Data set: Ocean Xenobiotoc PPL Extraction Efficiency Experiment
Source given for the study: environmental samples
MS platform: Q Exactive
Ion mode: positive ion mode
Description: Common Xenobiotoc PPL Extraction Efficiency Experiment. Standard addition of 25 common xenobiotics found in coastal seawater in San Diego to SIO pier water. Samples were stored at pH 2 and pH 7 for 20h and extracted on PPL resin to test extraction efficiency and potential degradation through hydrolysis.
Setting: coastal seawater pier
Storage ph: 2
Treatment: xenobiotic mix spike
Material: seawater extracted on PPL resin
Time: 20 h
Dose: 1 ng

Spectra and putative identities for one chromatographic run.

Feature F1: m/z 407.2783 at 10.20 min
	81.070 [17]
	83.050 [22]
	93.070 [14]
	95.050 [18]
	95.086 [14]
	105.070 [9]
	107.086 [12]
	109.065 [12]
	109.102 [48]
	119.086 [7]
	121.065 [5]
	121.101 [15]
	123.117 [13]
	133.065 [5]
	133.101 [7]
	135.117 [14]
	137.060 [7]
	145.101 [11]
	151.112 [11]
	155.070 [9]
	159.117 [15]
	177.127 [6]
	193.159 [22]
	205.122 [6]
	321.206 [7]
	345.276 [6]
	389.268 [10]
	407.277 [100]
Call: Unknown.

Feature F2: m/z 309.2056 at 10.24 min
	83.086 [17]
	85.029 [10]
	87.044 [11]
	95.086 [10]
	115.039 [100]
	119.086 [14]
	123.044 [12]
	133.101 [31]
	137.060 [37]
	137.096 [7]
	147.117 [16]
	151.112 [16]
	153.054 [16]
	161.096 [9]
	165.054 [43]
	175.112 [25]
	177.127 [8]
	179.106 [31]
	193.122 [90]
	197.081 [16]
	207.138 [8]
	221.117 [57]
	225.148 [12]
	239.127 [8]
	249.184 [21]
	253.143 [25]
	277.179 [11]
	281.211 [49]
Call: Ion formula C18H29O4+; adduct and structure open.
Assigned peaks: 83.086 C6H11+; 85.029 C4H5O2+; 87.044 C4H7O2+; 95.086 C7H11+; 115.039 C5H7O3+; 119.086 C9H11+; 123.044 C7H7O2+; 137.060 C8H9O2+; 137.096 C9H13O+; 147.117 C11H15+; 151.112 C10H15O+; 153.054 C8H9O3+; 161.096 C11H13O+; 165.054 C9H9O3+; 175.112 C12H15O+; 177.127 C12H17O+; 179.106 C11H15O2+; 193.122 C12H17O2+; 197.081 C10H13O4+; 207.138 C13H19O2+; 221.117 C13H17O3+ (C5H12O lost); 225.148 C13H21O3+ (C5H8O lost)

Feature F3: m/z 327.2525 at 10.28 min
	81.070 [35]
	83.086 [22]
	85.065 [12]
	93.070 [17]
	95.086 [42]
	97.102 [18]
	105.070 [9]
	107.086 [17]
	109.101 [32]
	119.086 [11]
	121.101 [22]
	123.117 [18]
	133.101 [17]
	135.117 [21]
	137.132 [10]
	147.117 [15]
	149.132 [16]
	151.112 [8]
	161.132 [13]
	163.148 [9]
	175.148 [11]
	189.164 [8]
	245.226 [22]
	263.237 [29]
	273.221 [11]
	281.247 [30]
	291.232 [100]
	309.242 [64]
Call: Ion formula C19H35O4+; adduct and structure open.
Assigned peaks: 81.070 C6H9+; 83.086 C6H11+; 85.065 C5H9O+; 93.070 C7H9+; 95.086 C7H11+; 97.102 C7H13+; 105.070 C8H9+; 107.086 C8H11+; 109.101 C8H13+; 119.086 C9H11+; 123.117 C9H15+; 135.117 C10H15+; 137.132 C10H17+; 147.117 C11H15+; 149.132 C11H17+; 151.112 C10H15O+; 161.132 C12H17+; 163.148 C12H19+; 175.148 C13H19+; 245.226 C18H29+ (CH6O4 lost); 263.237 C18H31O+ (CH2O2 + H2O lost); 273.221 C19H29O+ (3 H2O lost); 281.247 C18H33O2+ (CH2O2 lost); 291.232 C19H31O2+ (2 H2O lost); 309.242 C19H33O3+ (H2O lost)

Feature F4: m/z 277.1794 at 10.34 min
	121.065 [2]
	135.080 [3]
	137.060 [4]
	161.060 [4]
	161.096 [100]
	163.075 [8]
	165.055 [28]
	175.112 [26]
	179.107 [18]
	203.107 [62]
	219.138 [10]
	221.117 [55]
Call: Ion formula C17H25O3+; adduct and structure open.
Assigned peaks: 137.060 C8H9O2+; 161.096 C11H13O+; 163.075 C10H11O2+; 165.055 C9H9O3+; 175.112 C12H15O+; 179.107 C11H15O2+ (C6H10O lost); 203.107 C13H15O2+ (C4H10O lost); 219.138 C14H19O2+ (C3H6O lost); 221.117 C13H17O3+ (C4H8 lost)
Candidates for C17H24O3 [M+H]+, with the chance of each: CC(C)(C)C1=CC(=CC(=O)CO)C=C(C(C)(C)C)C1=O, p=0.10; none of these, p=0.90

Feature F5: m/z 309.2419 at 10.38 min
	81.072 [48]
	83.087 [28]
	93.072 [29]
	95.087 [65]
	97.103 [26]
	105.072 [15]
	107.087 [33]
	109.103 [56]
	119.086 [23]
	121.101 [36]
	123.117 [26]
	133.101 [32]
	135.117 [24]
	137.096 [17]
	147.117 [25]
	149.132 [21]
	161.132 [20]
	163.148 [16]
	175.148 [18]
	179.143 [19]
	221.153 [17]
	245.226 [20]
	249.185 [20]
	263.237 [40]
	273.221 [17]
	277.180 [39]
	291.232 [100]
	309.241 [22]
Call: Ion formula C19H33O3+; adduct and structure open.
Assigned peaks: 119.086 C9H11+; 123.117 C9H15+; 135.117 C10H15+; 137.096 C9H13O+; 147.117 C11H15+; 149.132 C11H17+; 161.132 C12H17+; 163.148 C12H19+; 175.148 C13H19+; 179.143 C12H19O+; 221.153 C14H21O2+ (C5H12O lost); 245.226 C18H29+ (CH2O2 + H2O lost); 249.185 C16H25O2+ (C3H8O lost); 263.237 C18H31O+ (CH2O2 lost); 273.221 C19H29O+ (2 H2O lost); 291.232 C19H31O2+ (H2O lost); 309.241 C19H33O3+ precursor

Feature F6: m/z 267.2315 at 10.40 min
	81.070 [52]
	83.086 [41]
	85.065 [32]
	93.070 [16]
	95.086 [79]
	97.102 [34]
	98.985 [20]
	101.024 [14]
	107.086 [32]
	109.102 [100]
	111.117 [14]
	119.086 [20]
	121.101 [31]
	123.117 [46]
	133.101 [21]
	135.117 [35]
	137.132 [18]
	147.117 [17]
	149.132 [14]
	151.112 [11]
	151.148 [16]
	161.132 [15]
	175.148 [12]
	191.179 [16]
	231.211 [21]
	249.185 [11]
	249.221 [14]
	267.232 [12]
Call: Level 3: related to FA 20:2, with -C3H6 (-42.0470 Da). 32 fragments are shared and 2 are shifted. Formula C17H30O2, [M+H]+. Suggests C3H6 fewer (shorter chain). The formula is firmer than the structure.
Assigned peaks: 81.070 C6H9+; 83.086 C6H11+; 85.065 C5H9O+; 93.070 C7H9+; 95.086 C7H11+; 97.102 C7H13+; 107.086 C8H11+; 109.102 C8H13+; 111.117 C8H15+; 119.086 C9H11+; 123.117 C9H15+; 135.117 C10H15+; 137.132 C10H17+; 149.132 C11H17+; 151.112 C10H15O+; 151.148 C11H19+; 191.179 C14H23+ (C3H8O2 lost); 231.211 C17H27+ (2 H2O lost); 249.221 C17H29O+ (H2O lost); 267.232 C17H31O2+ precursor

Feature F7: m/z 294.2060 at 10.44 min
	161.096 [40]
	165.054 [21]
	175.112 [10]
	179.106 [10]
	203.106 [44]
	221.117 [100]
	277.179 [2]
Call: Ion formula C17H28NO3+; adduct and structure open. Likely class: Benzene and substituted derivatives.
Assigned peaks: 161.096 C11H13O+; 165.054 C9H9O3+; 175.112 C12H15O+; 179.106 C11H15O2+; 221.117 C13H17O3+ (C4H11N lost)

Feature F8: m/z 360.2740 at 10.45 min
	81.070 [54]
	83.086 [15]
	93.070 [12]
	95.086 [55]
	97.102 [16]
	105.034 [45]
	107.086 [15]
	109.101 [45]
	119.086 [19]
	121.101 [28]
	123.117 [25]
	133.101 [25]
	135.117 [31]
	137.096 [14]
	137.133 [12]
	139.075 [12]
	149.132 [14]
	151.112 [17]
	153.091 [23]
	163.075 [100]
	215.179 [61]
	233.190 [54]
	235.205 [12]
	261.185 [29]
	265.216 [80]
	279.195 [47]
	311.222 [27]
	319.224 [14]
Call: Likely formula C19H34O5 ([M+NH4]+, ion C19H38NO5+).
Assigned peaks: 81.070 C6H9+; 83.086 C6H11+; 93.070 C7H9+; 95.086 C7H11+; 97.102 C7H13+; 105.034 C7H5O+; 107.086 C8H11+; 109.101 C8H13+; 119.086 C9H11+; 123.117 C9H15+; 135.117 C10H15+; 137.096 C9H13O+; 137.133 C10H17+; 139.075 C8H11O2+; 149.132 C11H17+; 151.112 C10H15O+; 153.091 C9H13O2+; 163.075 C10H11O2+; 215.179 C16H23+; 233.190 C16H25O+; 235.205 C16H27O+; 261.185 C17H25O2+ (C2H13NO3 lost); 265.216 C17H29O2+ (C2H9NO3 lost); 279.195 C17H27O3+ (C2H11NO2 lost); 311.222 C18H31O4+ (CH7NO lost)

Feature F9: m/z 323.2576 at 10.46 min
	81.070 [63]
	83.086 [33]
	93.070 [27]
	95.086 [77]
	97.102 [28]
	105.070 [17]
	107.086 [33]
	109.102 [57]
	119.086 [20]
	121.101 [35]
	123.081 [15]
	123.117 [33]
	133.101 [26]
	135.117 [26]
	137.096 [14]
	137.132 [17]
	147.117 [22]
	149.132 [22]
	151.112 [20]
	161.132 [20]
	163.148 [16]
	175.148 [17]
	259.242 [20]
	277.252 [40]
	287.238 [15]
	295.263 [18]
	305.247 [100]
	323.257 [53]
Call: Tentative: Imbricatolic Acid (C20H34O3, [M+H]+), O=C(O)C1(C)CCCC2(C)C(CCC(C)CCO)C(=C)CCC12, or a close isomer.
Assigned peaks: 81.070 C6H9+; 83.086 C6H11+; 93.070 C7H9+; 95.086 C7H11+; 97.102 C7H13+; 105.070 C8H9+; 107.086 C8H11+; 109.102 C8H13+; 119.086 C9H11+; 123.117 C9H15+; 135.117 C10H15+; 137.132 C10H17+; 147.117 C11H15+; 149.132 C11H17+; 161.132 C12H17+; 163.148 C12H19+; 175.148 C13H19+; 259.242 C19H31+ (CH2O2 + H2O lost); 277.252 C19H33O+ (CH2O2 lost); 287.238 C20H31O+ (2 H2O lost); 305.247 C20H33O2+ (H2O lost); 323.257 C20H35O3+ precursor

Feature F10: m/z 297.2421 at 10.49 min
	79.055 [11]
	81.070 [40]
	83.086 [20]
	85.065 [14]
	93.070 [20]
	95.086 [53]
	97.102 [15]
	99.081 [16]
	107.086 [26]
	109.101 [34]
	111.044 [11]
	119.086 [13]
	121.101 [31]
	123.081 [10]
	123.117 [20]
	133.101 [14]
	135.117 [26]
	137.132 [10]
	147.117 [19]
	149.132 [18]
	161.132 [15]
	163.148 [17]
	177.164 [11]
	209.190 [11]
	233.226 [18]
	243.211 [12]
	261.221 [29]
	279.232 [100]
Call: Ion formula C18H33O3+; adduct and structure open.
Assigned peaks: 79.055 C6H7+; 81.070 C6H9+; 83.086 C6H11+; 85.065 C5H9O+; 93.070 C7H9+; 95.086 C7H11+; 97.102 C7H13+; 99.081 C6H11O+; 107.086 C8H11+; 109.101 C8H13+; 111.044 C6H7O2+; 119.086 C9H11+; 123.081 C8H11O+; 123.117 C9H15+; 135.117 C10H15+; 137.132 C10H17+; 147.117 C11H15+; 149.132 C11H17+; 161.132 C12H17+; 163.148 C12H19+; 177.164 C13H21+; 209.190 C14H25O+ (C4H8O2 lost); 233.226 C17H29+ (CH2O2 + H2O lost); 243.211 C18H27+ (3 H2O lost); 261.221 C18H29O+ (2 H2O lost); 279.232 C18H31O2+ (H2O lost)

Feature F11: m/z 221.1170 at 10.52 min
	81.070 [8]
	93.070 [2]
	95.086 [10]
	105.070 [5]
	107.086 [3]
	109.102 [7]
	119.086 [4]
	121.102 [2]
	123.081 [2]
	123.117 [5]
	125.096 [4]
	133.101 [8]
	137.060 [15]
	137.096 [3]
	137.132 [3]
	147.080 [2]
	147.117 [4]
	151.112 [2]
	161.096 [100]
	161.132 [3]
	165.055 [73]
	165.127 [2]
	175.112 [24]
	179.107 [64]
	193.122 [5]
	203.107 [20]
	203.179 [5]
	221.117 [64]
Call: Ion formula C13H17O3+; adduct and structure open. Possibly formed in the source.
Assigned peaks: 81.070 C6H9+; 95.086 C7H11+; 105.070 C8H9+; 109.102 C8H13+; 123.117 C9H15+ (C4H2O3 lost); 137.060 C8H9O2+ (C5H8O lost); 147.117 C11H15+ (C2H2O3 lost); 161.096 C11H13O+ (C2H4O2 lost); 165.055 C9H9O3+ (C4H8 lost); 175.112 C12H15O+ (CH2O2 lost); 179.107 C11H15O2+ (C2H2O lost); 193.122 C12H17O2+ (CO lost); 203.107 C13H15O2+ (H2O lost); 221.117 C13H17O3+ precursor

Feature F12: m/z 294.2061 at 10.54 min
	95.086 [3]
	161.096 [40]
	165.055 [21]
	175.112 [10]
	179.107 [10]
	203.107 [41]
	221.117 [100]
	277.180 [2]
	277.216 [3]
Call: Ion formula C17H28NO3+; adduct and structure open.
Assigned peaks: 161.096 C11H13O+; 165.055 C9H9O3+; 175.112 C12H15O+; 179.107 C11H15O2+; 221.117 C13H17O3+ (C4H11N lost)

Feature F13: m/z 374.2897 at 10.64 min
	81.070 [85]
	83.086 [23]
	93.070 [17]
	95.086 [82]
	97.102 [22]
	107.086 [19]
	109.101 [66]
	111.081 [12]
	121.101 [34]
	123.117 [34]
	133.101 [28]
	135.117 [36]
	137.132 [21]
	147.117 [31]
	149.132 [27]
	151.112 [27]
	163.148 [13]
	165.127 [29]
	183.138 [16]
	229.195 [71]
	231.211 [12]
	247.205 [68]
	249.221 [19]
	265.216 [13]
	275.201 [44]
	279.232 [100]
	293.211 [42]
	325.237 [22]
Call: Likely formula C20H36O5 ([M+NH4]+, ion C20H40NO5+).
Assigned peaks: 81.070 C6H9+; 83.086 C6H11+; 93.070 C7H9+; 95.086 C7H11+; 97.102 C7H13+; 107.086 C8H11+; 109.101 C8H13+; 111.081 C7H11O+; 123.117 C9H15+; 135.117 C10H15+; 137.132 C10H17+; 147.117 C11H15+; 149.132 C11H17+; 151.112 C10H15O+; 163.148 C12H19+; 165.127 C11H17O+; 183.138 C11H19O2+; 229.195 C17H25+; 231.211 C17H27+; 247.205 C17H27O+; 249.221 C17H29O+; 265.216 C17H29O2+; 275.201 C18H27O2+ (C2H13NO3 lost); 279.232 C18H31O2+ (C2H9NO3 lost); 293.211 C18H29O3+ (C2H11NO2 lost); 325.237 C19H33O4+ (CH7NO lost)

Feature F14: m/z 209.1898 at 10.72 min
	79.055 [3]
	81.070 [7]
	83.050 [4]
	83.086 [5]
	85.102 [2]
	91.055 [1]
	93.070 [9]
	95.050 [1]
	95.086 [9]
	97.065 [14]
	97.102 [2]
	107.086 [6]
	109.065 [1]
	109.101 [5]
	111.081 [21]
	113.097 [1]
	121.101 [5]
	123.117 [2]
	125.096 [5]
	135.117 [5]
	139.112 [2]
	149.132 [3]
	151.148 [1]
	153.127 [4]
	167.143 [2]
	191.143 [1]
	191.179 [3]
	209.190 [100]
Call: Ion formula C14H25O+; adduct and structure open.
Assigned peaks: 79.055 C6H7+; 81.070 C6H9+; 83.050 C5H7O+; 83.086 C6H11+; 85.102 C6H13+; 91.055 C7H7+; 93.070 C7H9+; 95.050 C6H7O+; 95.086 C7H11+; 97.065 C6H9O+; 97.102 C7H13+; 107.086 C8H11+; 109.065 C7H9O+; 109.101 C8H13+; 111.081 C7H11O+ (C7H14 lost); 113.097 C7H13O+ (C7H12 lost); 123.117 C9H15+ (C5H10O lost); 125.096 C8H13O+ (C6H12 lost); 135.117 C10H15+ (C4H10O lost); 139.112 C9H15O+ (C5H10 lost); 149.132 C11H17+ (C3H8O lost); 151.148 C11H19+ (C3H6O lost); 153.127 C10H17O+ (C4H8 lost); 167.143 C11H19O+ (C3H6 lost); 191.179 C14H23+ (H2O lost); 209.190 C14H25O+ precursor

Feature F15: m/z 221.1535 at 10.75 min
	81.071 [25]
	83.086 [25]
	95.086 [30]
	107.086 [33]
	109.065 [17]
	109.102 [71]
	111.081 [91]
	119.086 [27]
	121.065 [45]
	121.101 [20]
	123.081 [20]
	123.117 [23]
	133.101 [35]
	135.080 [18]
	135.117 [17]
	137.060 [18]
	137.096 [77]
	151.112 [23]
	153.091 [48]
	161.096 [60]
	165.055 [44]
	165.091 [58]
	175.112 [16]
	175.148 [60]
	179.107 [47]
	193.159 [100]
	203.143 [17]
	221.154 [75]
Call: Ion formula C14H21O2+; adduct and structure open.
Assigned peaks: 81.071 C6H9+; 83.086 C6H11+; 95.086 C7H11+; 107.086 C8H11+; 109.065 C7H9O+; 109.102 C8H13+; 111.081 C7H11O+; 119.086 C9H11+; 121.065 C8H9O+; 123.081 C8H11O+ (C6H10O lost); 123.117 C9H15+ (C5H6O2 lost); 135.080 C9H11O+ (C5H10O lost); 135.117 C10H15+ (C4H6O2 lost); 137.060 C8H9O2+ (C6H12 lost); 137.096 C9H13O+ (C5H8O lost); 151.112 C10H15O+ (C4H6O lost); 153.091 C9H13O2+ (C5H8 lost); 161.096 C11H13O+ (C3H8O lost); 165.091 C10H13O2+ (C4H8 lost); 175.112 C12H15O+ (C2H6O lost); 175.148 C13H19+ (CH2O2 lost); 179.107 C11H15O2+ (C3H6 lost); 193.159 C13H21O+ (CO lost); 203.143 C14H19O+ (H2O lost); 221.154 C14H21O2+ precursor

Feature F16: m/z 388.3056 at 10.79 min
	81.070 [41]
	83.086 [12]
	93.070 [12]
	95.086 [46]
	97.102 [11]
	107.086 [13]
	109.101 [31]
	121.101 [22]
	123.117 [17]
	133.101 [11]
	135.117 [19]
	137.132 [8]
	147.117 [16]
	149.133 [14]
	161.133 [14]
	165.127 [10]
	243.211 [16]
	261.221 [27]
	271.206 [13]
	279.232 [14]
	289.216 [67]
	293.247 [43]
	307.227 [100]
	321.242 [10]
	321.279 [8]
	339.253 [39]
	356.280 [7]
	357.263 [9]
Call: Likely formula C21H38O5 ([M+NH4]+, ion C21H42NO5+).
Assigned peaks: 81.070 C6H9+; 83.086 C6H11+; 93.070 C7H9+; 95.086 C7H11+; 97.102 C7H13+; 107.086 C8H11+; 109.101 C8H13+; 123.117 C9H15+; 135.117 C10H15+; 137.132 C10H17+; 147.117 C11H15+; 149.133 C11H17+; 161.133 C12H17+; 165.127 C11H17O+; 243.211 C18H27+; 261.221 C18H29O+; 271.206 C19H27O+; 279.232 C18H31O2+; 289.216 C19H29O2+ (C2H13NO3 lost); 293.247 C19H33O2+ (C2H9NO3 lost); 307.227 C19H31O3+ (C2H11NO2 lost); 339.253 C20H35O4+ (CH7NO lost); 356.280 C20H38NO4+ (CH4O lost)

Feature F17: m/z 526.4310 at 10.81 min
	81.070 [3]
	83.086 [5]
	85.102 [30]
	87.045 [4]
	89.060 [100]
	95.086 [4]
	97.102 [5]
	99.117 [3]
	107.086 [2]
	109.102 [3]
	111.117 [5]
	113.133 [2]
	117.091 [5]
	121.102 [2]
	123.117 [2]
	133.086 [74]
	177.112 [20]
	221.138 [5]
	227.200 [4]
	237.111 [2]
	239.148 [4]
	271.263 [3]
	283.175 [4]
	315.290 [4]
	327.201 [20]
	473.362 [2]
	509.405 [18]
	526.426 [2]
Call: Likely formula C27H56O8 ([M+NH4]+, ion C27H60NO8+).
Assigned peaks: 83.086 C6H11+; 85.102 C6H13+; 87.045 C4H7O2+; 97.102 C7H13+; 111.117 C8H15+; 117.091 C6H13O2+; 227.200 C14H27O2+; 327.201 C14H31O8+; 509.405 C27H57O8+ (NH3 lost)
Candidates for C27H56O8 [M+NH4]+, with the chance of each: CCCCCCCCCCCCCOCCOCCOCCOCCOCCOCCOCCO, p=0.19; CCCCCCCCCCCC(C)OCCOCCOCCOCCOCCOCCOCCO (in silico), p=0.10; none of these, p=0.71

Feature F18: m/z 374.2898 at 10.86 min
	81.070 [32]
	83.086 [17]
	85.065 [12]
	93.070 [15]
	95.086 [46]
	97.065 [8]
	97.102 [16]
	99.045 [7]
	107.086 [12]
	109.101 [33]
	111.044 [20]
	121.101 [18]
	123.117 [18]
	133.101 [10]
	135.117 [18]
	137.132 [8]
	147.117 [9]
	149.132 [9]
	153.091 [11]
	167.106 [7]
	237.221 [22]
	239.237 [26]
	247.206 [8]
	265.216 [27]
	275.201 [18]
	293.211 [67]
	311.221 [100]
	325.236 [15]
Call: Likely formula C20H36O5 ([M+NH4]+, ion C20H40NO5+).
Assigned peaks: 81.070 C6H9+; 83.086 C6H11+; 85.065 C5H9O+; 93.070 C7H9+; 95.086 C7H11+; 97.065 C6H9O+; 97.102 C7H13+; 99.045 C5H7O2+; 107.086 C8H11+; 109.101 C8H13+; 111.044 C6H7O2+; 123.117 C9H15+; 135.117 C10H15+; 137.132 C10H17+; 147.117 C11H15+; 149.132 C11H17+; 153.091 C9H13O2+; 167.106 C10H15O2+; 237.221 C16H29O+; 239.237 C16H31O+; 247.206 C17H27O+; 265.216 C17H29O2+; 275.201 C18H27O2+ (C2H13NO3 lost); 293.211 C18H29O3+ (C2H11NO2 lost); 311.221 C18H31O4+ (C2H9NO lost)

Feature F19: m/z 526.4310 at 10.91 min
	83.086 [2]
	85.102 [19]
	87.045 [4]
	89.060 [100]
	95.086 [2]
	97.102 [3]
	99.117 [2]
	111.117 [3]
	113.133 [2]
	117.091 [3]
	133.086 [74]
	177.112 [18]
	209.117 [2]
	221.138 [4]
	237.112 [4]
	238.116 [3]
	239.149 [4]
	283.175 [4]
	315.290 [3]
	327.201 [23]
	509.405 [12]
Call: Likely formula C27H56O8 ([M+NH4]+, ion C27H60NO8+).
Assigned peaks: 85.102 C6H13+; 87.045 C4H7O2+; 327.201 C14H31O8+; 509.405 C27H57O8+ (NH3 lost)
Candidates for C27H56O8 [M+NH4]+, with the chance of each: CCCCCCCCCCCCCOCCOCCOCCOCCOCCOCCOCCO, p=0.19; CCCCCCCCCCCC(C)OCCOCCOCCOCCOCCOCCOCCO (in silico), p=0.10; none of these, p=0.71

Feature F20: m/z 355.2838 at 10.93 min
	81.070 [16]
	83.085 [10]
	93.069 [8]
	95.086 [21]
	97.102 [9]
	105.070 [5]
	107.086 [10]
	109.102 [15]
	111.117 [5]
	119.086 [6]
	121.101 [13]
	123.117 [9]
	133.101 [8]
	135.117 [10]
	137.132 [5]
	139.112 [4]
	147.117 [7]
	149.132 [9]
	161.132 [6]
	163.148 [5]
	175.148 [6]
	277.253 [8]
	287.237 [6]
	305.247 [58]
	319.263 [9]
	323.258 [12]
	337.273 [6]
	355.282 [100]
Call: Unassigned.

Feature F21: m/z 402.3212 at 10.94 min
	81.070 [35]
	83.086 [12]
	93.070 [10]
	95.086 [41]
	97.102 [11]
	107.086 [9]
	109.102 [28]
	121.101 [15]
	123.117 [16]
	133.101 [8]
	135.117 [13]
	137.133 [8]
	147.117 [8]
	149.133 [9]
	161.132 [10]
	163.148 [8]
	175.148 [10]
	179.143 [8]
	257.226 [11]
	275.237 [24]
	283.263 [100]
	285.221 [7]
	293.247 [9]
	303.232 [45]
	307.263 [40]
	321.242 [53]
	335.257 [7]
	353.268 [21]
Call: Likely formula C22H40O5 ([M+NH4]+, ion C22H44NO5+).
Assigned peaks: 81.070 C6H9+; 83.086 C6H11+; 93.070 C7H9+; 95.086 C7H11+; 97.102 C7H13+; 107.086 C8H11+; 109.102 C8H13+; 123.117 C9H15+; 135.117 C10H15+; 137.133 C10H17+; 147.117 C11H15+; 149.133 C11H17+; 161.132 C12H17+; 163.148 C12H19+; 175.148 C13H19+; 179.143 C12H19O+; 257.226 C19H29+; 275.237 C19H31O+; 283.263 C18H35O2+; 285.221 C20H29O+; 293.247 C19H33O2+; 303.232 C20H31O2+ (C2H13NO3 lost); 307.263 C20H35O2+ (C2H9NO3 lost); 321.242 C20H33O3+ (C2H11NO2 lost); 353.268 C21H37O4+ (CH7NO lost)

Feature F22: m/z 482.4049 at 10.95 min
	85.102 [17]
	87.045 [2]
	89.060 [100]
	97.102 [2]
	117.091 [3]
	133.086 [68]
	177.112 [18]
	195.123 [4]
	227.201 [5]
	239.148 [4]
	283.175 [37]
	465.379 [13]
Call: Likely formula C25H52O7 ([M+NH4]+, ion C25H56NO7+).
Assigned peaks: 85.102 C6H13+; 227.201 C14H27O2+; 283.175 C12H27O7+; 465.379 C25H53O7+ (NH3 lost)
Candidates for C25H52O7 [M+NH4]+, with the chance of each: CCCCCCCCCCCCCOCCOCCOCCOCCOCCOCCO, p=0.28; CCCCCCCCCCCC(C)OCCOCCOCCOCCOCCOCCO (in silico), p=0.06; none of these, p=0.66
